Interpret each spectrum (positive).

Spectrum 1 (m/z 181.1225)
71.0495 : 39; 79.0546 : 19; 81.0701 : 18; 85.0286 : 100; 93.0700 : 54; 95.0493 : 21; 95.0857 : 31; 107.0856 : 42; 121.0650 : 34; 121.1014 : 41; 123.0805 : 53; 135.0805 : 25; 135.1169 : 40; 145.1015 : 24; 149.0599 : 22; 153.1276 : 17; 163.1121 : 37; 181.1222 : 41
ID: Composition C11H17O2+; not identified further. Elutes at 210 s.
Annotated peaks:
- 71.0495 C4H7O+
- 79.0546 C6H7+
- 81.0701 C6H9+
- 85.0286 C4H5O2+ (loss of C7H12)
- 93.0700 C7H9+ (loss of C4H8O2)
- 95.0493 C6H7O+ (loss of C5H10O)
- 95.0857 C7H11+ (loss of C4H6O2)
- 107.0856 C8H11+ (loss of C3H6O2)
- 121.0650 C8H9O+ (loss of C3H8O)
- 121.1014 C9H13+ (loss of C2H4O2)
- 123.0805 C8H11O+ (loss of C3H6O)
- 135.0805 C9H11O+ (loss of C2H6O)
- 135.1169 C10H15+ (loss of CH2O2)
- 145.1015 C11H13+ (loss of 2 H2O)
- 153.1276 C10H17O+ (loss of CO)
- 163.1121 C11H15O+ (loss of H2O)
- 181.1222 C11H17O2+ (precursor)

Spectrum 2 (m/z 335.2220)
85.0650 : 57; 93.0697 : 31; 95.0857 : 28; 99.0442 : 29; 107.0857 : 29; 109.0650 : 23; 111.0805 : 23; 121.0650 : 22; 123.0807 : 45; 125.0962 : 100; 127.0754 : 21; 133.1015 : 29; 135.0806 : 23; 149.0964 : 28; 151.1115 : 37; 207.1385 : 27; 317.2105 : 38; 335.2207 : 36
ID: Composition C20H31O4+; not identified further. Elutes at 211 s.
Annotated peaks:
- 85.0650 C5H9O+
- 93.0697 C7H9+
- 95.0857 C7H11+
- 99.0442 C5H7O2+
- 107.0857 C8H11+
- 109.0650 C7H9O+
- 111.0805 C7H11O+
- 121.0650 C8H9O+
- 123.0807 C8H11O+
- 125.0962 C8H13O+
- 127.0754 C7H11O2+
- 133.1015 C10H13+
- 135.0806 C9H11O+
- 149.0964 C10H13O+
- 151.1115 C10H15O+
- 207.1385 C13H19O2+
- 317.2105 C20H29O3+ (loss of H2O)
- 335.2207 C20H31O4+ (precursor)

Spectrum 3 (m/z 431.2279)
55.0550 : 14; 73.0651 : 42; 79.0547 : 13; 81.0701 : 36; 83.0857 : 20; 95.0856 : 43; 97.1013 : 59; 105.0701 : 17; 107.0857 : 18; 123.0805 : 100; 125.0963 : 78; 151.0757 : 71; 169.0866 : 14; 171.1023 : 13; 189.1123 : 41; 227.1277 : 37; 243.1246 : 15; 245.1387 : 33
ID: Composition C21H35O9+; not identified further. Elutes at 211 s.
Annotated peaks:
- 55.0550 C4H7+
- 73.0651 C4H9O+
- 79.0547 C6H7+
- 81.0701 C6H9+
- 83.0857 C6H11+
- 95.0856 C7H11+
- 97.1013 C7H13+
- 105.0701 C8H9+
- 107.0857 C8H11+
- 123.0805 C8H11O+
- 125.0963 C8H13O+
- 151.0757 C9H11O2+
- 169.0866 C9H13O3+
- 171.1023 C9H15O3+
- 189.1123 C9H17O4+
- 227.1277 C12H19O4+
- 245.1387 C12H21O5+

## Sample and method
Source: Homo sapiens
Mass spectrometer: Q Exactive
Material: skin swab
Dataset: Pharm vs Control Skin study
Tags: Skin, Metabolomics, Drugs
